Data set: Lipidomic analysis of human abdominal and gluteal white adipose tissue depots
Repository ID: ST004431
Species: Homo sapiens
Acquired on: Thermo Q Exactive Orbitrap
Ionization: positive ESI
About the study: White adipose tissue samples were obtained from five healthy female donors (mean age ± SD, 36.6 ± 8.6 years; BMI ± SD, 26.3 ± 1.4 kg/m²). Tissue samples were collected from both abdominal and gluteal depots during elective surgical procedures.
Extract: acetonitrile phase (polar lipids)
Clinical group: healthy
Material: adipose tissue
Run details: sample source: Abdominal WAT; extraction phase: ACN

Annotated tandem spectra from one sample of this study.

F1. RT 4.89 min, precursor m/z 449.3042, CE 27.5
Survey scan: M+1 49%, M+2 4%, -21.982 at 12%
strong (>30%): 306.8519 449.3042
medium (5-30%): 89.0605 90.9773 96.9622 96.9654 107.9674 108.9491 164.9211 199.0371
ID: Not annotated.

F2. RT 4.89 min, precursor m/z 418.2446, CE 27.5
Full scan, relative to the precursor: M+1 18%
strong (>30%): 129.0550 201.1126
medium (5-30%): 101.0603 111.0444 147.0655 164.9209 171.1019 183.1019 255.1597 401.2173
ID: Ion formula C20H36NO8+; adduct and structure open. Estimated probability 1.00.

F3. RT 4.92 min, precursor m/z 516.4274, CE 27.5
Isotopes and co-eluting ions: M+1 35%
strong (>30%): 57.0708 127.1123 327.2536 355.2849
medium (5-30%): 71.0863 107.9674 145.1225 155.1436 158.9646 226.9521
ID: Likely formula C29H54O6 ([M+NH4]+, ion C29H58NO6+). Likely class: Glycerolipids. Estimated probability 0.98.

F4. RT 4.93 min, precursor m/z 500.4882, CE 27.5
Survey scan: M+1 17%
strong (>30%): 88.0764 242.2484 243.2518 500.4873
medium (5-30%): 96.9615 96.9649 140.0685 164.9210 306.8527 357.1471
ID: Not annotated.

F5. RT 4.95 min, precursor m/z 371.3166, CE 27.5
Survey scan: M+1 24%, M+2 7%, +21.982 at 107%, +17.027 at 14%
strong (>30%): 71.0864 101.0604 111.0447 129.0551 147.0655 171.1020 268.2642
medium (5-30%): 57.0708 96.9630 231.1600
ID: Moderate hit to Di(2-ethylhexyl) adipate, CCCCC(CC)COC(=O)CCCCC(=O)OCC(CC)CCCC; C22H42O4 as [M+H]+. The formula is firmer than the structure. Compound class: Lipids and lipid-like molecules > Fatty Acyls.

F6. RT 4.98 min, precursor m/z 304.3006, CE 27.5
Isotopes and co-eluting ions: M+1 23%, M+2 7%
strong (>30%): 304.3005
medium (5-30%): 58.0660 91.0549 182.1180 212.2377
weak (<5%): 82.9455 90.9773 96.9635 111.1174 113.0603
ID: Benzododecinium, CCCCCCCCCCCC[N+](C)(C)Cc1ccccc1 or a close isomer (C21H38N, [M]+). Likely class: Benzene and substituted derivatives. Estimated probability 0.98.
Candidates for C21H38N [M]+, with the chance of each: Benzododecinium, CCCCCCCCCCCC[N+](C)(C)Cc1ccccc1 98% | not listed 2%

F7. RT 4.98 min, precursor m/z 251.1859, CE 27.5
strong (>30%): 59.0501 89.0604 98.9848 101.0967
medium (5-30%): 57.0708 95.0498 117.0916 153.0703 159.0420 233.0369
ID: Likely formula C12H26O5 ([M+H]+, ion C12H27O5+). Estimated probability 0.97.

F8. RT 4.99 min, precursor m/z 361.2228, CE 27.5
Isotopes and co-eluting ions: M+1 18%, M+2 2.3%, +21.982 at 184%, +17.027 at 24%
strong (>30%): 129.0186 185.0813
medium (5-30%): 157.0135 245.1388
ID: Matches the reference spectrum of Tributyl citrate. Formula C18H32O7, ion [M+H]+, structure C(CCC)OC(=O)CC(O)(CC(=O)OCCCC)C(=O)OCCCC. Class: Organic acids and derivatives / Carboxylic acids and derivatives.

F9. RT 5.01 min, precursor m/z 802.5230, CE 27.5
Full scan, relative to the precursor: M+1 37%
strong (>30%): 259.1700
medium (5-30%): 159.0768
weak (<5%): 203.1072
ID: Unknown.

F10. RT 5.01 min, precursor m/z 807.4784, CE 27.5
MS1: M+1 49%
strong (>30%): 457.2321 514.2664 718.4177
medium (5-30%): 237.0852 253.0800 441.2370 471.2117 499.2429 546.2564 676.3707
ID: Unknown.

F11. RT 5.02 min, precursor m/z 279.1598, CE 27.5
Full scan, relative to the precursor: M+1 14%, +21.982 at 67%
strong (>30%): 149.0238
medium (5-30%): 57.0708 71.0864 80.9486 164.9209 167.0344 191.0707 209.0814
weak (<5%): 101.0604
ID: Likely formula C16H22O4 ([M+H]+, ion C16H23O4+). Likely class: Benzene and substituted derivatives. Estimated probability 0.97.
Candidates for C16H22O4 [M+H]+, with the chance of each: 2-O-pentan-2-yl 1-O-propyl benzene-1,2-dicarboxylate, CCCOC(=O)c1ccccc1C(=O)OC(C)CCC 6% | Dibutyl phthalate, CCCCOC(=O)c1ccccc1C(=O)OCCCC 4% | Diisobutyl phthalate, CC(C)COC(=O)c1ccccc1C(=O)OCC(C)C 3% | not listed 87%

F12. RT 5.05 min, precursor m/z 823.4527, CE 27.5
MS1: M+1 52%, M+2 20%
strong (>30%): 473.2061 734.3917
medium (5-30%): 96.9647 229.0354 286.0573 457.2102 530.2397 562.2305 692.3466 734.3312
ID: Unassigned.
